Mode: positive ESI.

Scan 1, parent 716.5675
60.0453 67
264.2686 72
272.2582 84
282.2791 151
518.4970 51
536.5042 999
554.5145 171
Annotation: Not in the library, but it fragments like HexCer 34:0;O4 offset by -18.0106 = -H2O. That gives C40H78NO9+. Reads as water lost: an anhydro form, or an in-source dehydration ion of the same compound. The link is tentative. Elutes at 7.3 min.
Peaks:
m/z 264.2686 C18H34N+
m/z 272.2582 C16H34NO2+
m/z 282.2791 C18H36NO+
m/z 536.5042 C34H66NO3+

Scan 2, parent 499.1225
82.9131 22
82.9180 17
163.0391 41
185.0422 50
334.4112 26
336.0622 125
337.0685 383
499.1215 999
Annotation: Ion C23H24NaO11+, likely [M+Na]+ of C23H24O11; structure open. Elutes at 6.3 min.
Peaks:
m/z 163.0391 C9H7O3+
m/z 185.0422 C6H10NaO5+
m/z 336.0622 C17H13NaO6+•
m/z 337.0685 C17H14NaO6+
m/z 499.1215 C23H24NaO11+ (precursor)

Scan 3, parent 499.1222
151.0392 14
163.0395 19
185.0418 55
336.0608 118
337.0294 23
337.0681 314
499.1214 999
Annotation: Ion C23H24NaO11+, likely [M+Na]+ of C23H24O11; structure open. Elutes at 6.3 min.
Peaks:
m/z 151.0392 C8H7O3+
m/z 163.0395 C9H7O3+
m/z 185.0418 C6H10NaO5+
m/z 336.0608 C17H13NaO6+•
m/z 337.0681 C17H14NaO6+
m/z 499.1214 C23H24NaO11+ (precursor)

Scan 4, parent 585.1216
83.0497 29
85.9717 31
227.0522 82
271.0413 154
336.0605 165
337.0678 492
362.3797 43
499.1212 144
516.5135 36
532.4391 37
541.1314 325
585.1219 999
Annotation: Ion C26H26NaO14+, likely [M+Na]+ of C26H26O14; structure open. Elutes at 6.4 min.
Peaks:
m/z 83.0497 C5H7O+
m/z 227.0522 C8H12NaO6+
m/z 336.0605 C17H13NaO6+•
m/z 337.0678 C17H14NaO6+
m/z 499.1212 C23H24NaO11+
m/z 541.1314 C25H26NaO12+
m/z 585.1219 C26H26NaO14+ (precursor)

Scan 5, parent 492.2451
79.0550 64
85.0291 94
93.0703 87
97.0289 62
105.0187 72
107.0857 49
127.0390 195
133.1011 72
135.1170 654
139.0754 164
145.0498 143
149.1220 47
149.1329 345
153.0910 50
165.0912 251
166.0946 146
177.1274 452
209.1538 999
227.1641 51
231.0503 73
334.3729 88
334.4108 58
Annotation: Ion C22H38NO11+, likely [M+NH4]+ of C22H34O11; structure open. Elutes at 6.1 min.
Peaks:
m/z 79.0550 C6H7+
m/z 85.0291 C4H5O2+
m/z 93.0703 C7H9+
m/z 97.0289 C5H5O2+
m/z 105.0187 C3H5O4+
m/z 107.0857 C8H11+
m/z 127.0390 C6H7O3+
m/z 133.1011 C10H13+
m/z 135.1170 C10H15+
m/z 139.0754 C8H11O2+
m/z 145.0498 C6H9O4+
m/z 149.1329 C11H17+
m/z 153.0910 C9H13O2+
m/z 165.0912 C10H13O2+
m/z 177.1274 C12H17O+
m/z 209.1538 C13H21O2+
m/z 227.1641 C13H23O3+
m/z 231.0503 C9H11O7+
Chance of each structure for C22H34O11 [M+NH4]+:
CCC=CCC1C(CC(=O)OC)CCC1OC1OC(COC(=O)CC(=O)O)C(O)C(O)C1O (in silico), p=0.15
other, p=0.85

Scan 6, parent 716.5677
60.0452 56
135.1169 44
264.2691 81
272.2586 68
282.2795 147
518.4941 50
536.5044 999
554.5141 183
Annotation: Level 3: related to HexCer 34:0;O4, with -H2O (-18.0106 Da). Ion formula C40H78NO9+. The formula is firmer than the structure. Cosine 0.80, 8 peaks. Elutes at 7.3 min.
Peaks:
m/z 264.2691 C18H34N+
m/z 272.2586 C16H34NO2+
m/z 282.2795 C18H36NO+
m/z 518.4941 C34H64NO2+
m/z 536.5044 C34H66NO3+
m/z 554.5141 C34H68NO4+

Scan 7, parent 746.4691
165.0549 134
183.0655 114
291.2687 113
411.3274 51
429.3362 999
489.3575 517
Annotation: Ion C38H68NO13+, likely [M+NH4]+ of C38H64O13; structure open. Elutes at 7.3 min.
Peaks:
m/z 165.0549 C9H9O3+
m/z 183.0655 C9H11O4+
m/z 291.2687 C20H35O+
m/z 429.3362 C28H45O3+
m/z 489.3575 C30H49O5+

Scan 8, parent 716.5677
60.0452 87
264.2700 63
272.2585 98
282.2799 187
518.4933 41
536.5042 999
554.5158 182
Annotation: Ion formula C40H78NO9+; adduct and structure open. Class: Sphingolipids. Elutes at 7.2 min.
Peaks:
m/z 60.0452 C2H6NO+
m/z 264.2700 C18H34N+
m/z 272.2585 C16H34NO2+
m/z 282.2799 C18H36NO+
m/z 518.4933 C34H64NO2+
m/z 536.5042 C34H66NO3+
m/z 554.5158 C34H68NO4+

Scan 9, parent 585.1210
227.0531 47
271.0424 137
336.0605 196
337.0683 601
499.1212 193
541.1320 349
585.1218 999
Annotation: Ion C26H26NaO14+, likely [M+Na]+ of C26H26O14; structure open. Elutes at 6.4 min.
Peaks:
m/z 227.0531 C8H12NaO6+
m/z 271.0424 C9H12NaO8+
m/z 336.0605 C17H13NaO6+•
m/z 337.0683 C17H14NaO6+
m/z 499.1212 C23H24NaO11+
m/z 541.1320 C25H26NaO12+
m/z 585.1218 C26H26NaO14+ (precursor)

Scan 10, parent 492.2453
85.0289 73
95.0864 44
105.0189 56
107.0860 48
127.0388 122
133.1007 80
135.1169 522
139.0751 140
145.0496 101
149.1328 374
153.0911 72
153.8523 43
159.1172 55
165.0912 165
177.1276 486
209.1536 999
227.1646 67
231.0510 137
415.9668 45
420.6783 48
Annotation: Ion C22H38NO11+, likely [M+NH4]+ of C22H34O11; structure open. Elutes at 6.1 min.
Peaks:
m/z 85.0289 C4H5O2+
m/z 95.0864 C7H11+
m/z 105.0189 C3H5O4+
m/z 107.0860 C8H11+
m/z 127.0388 C6H7O3+
m/z 133.1007 C10H13+
m/z 135.1169 C10H15+
m/z 139.0751 C8H11O2+
m/z 145.0496 C6H9O4+
m/z 149.1328 C11H17+
m/z 153.0911 C9H13O2+
m/z 159.1172 C12H15+
m/z 165.0912 C10H13O2+
m/z 177.1276 C12H17O+
m/z 209.1536 C13H21O2+
m/z 227.1646 C13H23O3+
m/z 231.0510 C9H11O7+
Chance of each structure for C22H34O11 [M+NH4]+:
CCC=CCC1C(CC(=O)OC)CCC1OC1OC(COC(=O)CC(=O)O)C(O)C(O)C1O (in silico), p=0.15
other, p=0.85

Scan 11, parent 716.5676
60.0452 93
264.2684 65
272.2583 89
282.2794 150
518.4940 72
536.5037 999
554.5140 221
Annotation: Ion formula C40H78NO9+; adduct and structure open. Class: Sphingolipids. Elutes at 7.3 min.
Peaks:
m/z 60.0452 C2H6NO+
m/z 264.2684 C18H34N+
m/z 272.2583 C16H34NO2+
m/z 282.2794 C18H36NO+
m/z 518.4940 C34H64NO2+
m/z 536.5037 C34H66NO3+
m/z 554.5140 C34H68NO4+

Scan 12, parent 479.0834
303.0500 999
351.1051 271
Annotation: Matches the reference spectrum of Quercetin-3-O-glucuronide. Formula C21H18O13, ion [M+H]+, structure O=C(O)C1OC(Oc2c(-c3ccc(O)c(O)c3)oc3cc(O)cc(O)c3c2=O)C(O)C(O)C1O. Isomers are not excluded. Elutes at 6.4 min.
Peaks:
m/z 303.0500 C15H11O7+

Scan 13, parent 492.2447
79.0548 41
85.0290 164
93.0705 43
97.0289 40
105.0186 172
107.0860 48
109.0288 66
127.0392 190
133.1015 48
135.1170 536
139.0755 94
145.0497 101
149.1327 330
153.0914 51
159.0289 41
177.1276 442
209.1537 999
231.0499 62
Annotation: Ion C22H38NO11+, likely [M+NH4]+ of C22H34O11; structure open. Elutes at 6.0 min.
Peaks:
m/z 79.0548 C6H7+
m/z 85.0290 C4H5O2+
m/z 93.0705 C7H9+
m/z 97.0289 C5H5O2+
m/z 105.0186 C3H5O4+
m/z 107.0860 C8H11+
m/z 109.0288 C6H5O2+
m/z 127.0392 C6H7O3+
m/z 133.1015 C10H13+
m/z 135.1170 C10H15+
m/z 139.0755 C8H11O2+
m/z 145.0497 C6H9O4+
m/z 149.1327 C11H17+
m/z 153.0914 C9H13O2+
m/z 159.0289 C6H7O5+
m/z 177.1276 C12H17O+
m/z 209.1537 C13H21O2+
m/z 231.0499 C9H11O7+
Chance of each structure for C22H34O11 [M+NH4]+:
CCC=CCC1C(CC(=O)OC)CCC1OC1OC(COC(=O)CC(=O)O)C(O)C(O)C1O (in silico), p=0.15
other, p=0.85

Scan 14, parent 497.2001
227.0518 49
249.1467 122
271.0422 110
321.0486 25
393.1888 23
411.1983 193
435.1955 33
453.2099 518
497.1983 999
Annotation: Ion C22H34NaO11+, likely [M+Na]+ of C22H34O11; structure open. Elutes at 6.0 min.
Peaks:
m/z 249.1467 C13H22NaO3+
m/z 271.0422 C9H12NaO8+
m/z 393.1888 C19H30NaO7+
m/z 411.1983 C19H32NaO8+
m/z 453.2099 C21H34NaO9+
m/z 497.1983 C22H34NaO11+ (precursor)

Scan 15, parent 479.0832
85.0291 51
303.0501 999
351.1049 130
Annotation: Quercetin-3-O-glucuronide, C21H18O13, [M+H]+, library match (level 2). SMILES O=C(O)C1OC(Oc2c(-c3ccc(O)c(O)c3)oc3cc(O)cc(O)c3c2=O)C(O)C(O)C1O Stereochemistry is not determined. Elutes at 6.3 min.
Peaks:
m/z 85.0291 C4H5O2+
m/z 303.0501 C15H11O7+

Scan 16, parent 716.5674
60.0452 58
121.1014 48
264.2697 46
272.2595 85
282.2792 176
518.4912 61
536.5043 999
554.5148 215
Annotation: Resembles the [M+H]+ spectrum of HexCer 34:0;O4 (m/z 734.5777); the precursor differs by -H2O. That gives C40H78NO9+. Likely change: water lost: an anhydro form, or an in-source dehydration ion of the same compound. Treat the relationship as a lead only. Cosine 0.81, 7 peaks. Elutes at 7.3 min.
Peaks:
m/z 264.2697 C18H34N+
m/z 272.2595 C16H34NO2+
m/z 282.2792 C18H36NO+
m/z 536.5043 C34H66NO3+

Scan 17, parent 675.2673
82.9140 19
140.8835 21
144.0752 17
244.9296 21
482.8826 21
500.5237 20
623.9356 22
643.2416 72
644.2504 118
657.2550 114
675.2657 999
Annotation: Formula C34H41F2N2O8P ([M+H]+), rings plus double bonds: 15. No structure assigned. Elutes at 6.6 min.
Peaks:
m/z 244.9296 C4F2O8P+
m/z 643.2416 C33H38F2N2O7P+
m/z 644.2504 C33H39F2N2O7P+•
m/z 657.2550 C34H40F2N2O7P+
m/z 675.2657 C34H42F2N2O8P+ (precursor)

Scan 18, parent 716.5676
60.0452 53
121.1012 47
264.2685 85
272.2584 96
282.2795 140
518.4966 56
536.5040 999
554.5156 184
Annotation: Ion formula C40H78NO9+; adduct and structure open. Class: Sphingolipids. Elutes at 7.3 min.
Peaks:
m/z 60.0452 C2H6NO+
m/z 121.1012 C9H13+
m/z 264.2685 C18H34N+
m/z 272.2584 C16H34NO2+
m/z 282.2795 C18H36NO+
m/z 518.4966 C34H64NO2+
m/z 536.5040 C34H66NO3+
m/z 554.5156 C34H68NO4+

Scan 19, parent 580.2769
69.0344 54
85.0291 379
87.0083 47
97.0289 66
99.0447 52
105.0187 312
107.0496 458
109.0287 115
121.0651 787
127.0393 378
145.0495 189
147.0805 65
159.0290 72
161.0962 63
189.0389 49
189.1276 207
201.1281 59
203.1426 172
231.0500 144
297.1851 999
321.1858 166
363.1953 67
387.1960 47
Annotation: Ion C29H42NO11+, likely [M+NH4]+ of C29H38O11; structure open. Elutes at 6.6 min.
Peaks:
m/z 69.0344 C4H5O+
m/z 85.0291 C4H5O2+
m/z 87.0083 C3H3O3+
m/z 97.0289 C5H5O2+
m/z 99.0447 C5H7O2+
m/z 105.0187 C3H5O4+
m/z 107.0496 C7H7O+
m/z 109.0287 C6H5O2+
m/z 121.0651 C8H9O+
m/z 127.0393 C6H7O3+
m/z 145.0495 C6H9O4+
m/z 147.0805 C10H11O+
m/z 159.0290 C6H7O5+
m/z 161.0962 C11H13O+
m/z 189.0389 C7H9O6+
m/z 189.1276 C13H17O+
m/z 201.1281 C14H17O+
m/z 203.1426 C14H19O+
m/z 231.0500 C9H11O7+
m/z 297.1851 C20H25O2+
m/z 321.1858 C22H25O2+
m/z 387.1960 C26H27O3+

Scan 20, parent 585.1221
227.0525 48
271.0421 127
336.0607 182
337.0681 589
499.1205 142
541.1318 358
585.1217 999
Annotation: Ion C26H26NaO14+, likely [M+Na]+ of C26H26O14; structure open. Elutes at 6.4 min.
Peaks:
m/z 227.0525 C8H12NaO6+
m/z 271.0421 C9H12NaO8+
m/z 336.0607 C17H13NaO6+•
m/z 337.0681 C17H14NaO6+
m/z 499.1205 C23H24NaO11+
m/z 541.1318 C25H26NaO12+
m/z 585.1217 C26H26NaO14+ (precursor)

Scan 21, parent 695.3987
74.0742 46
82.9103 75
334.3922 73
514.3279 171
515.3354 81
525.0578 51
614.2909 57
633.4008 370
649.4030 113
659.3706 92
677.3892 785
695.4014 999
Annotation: Best formula C42H51FN4O4 as [M+H]+; not identified further. Elutes at 5.9 min.
Peaks:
m/z 514.3279 C35H43FO2+•
m/z 515.3354 C35H44FO2+
m/z 633.4008 C41H50FN4O+
m/z 659.3706 C42H49N3O4+•
m/z 677.3892 C42H50FN4O3+
m/z 695.4014 C42H52FN4O4+ (precursor)

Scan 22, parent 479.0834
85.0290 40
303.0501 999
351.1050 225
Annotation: [M+H]+, C21H18O13, O=C(O)C1OC(Oc2c(-c3ccc(O)c(O)c3)oc3cc(O)cc(O)c3c2=O)C(O)C(O)C1O, Quercetin-3-O-glucuronide [level 2] A positional isomer or stereoisomer could give the same spectrum. Belongs to Phenylpropanoids and polyketides / Flavonoids. Elutes at 6.4 min.
Peaks:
m/z 85.0290 C4H5O2+
m/z 303.0501 C15H11O7+

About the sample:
Organism or sample type: Betula populifolia
Acquired on: Orbitrap Fusion
Study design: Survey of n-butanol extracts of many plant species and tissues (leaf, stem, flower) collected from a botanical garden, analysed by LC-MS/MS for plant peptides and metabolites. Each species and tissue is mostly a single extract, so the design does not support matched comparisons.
Setting: botanical garden, adult live plants
Material: leaf
Data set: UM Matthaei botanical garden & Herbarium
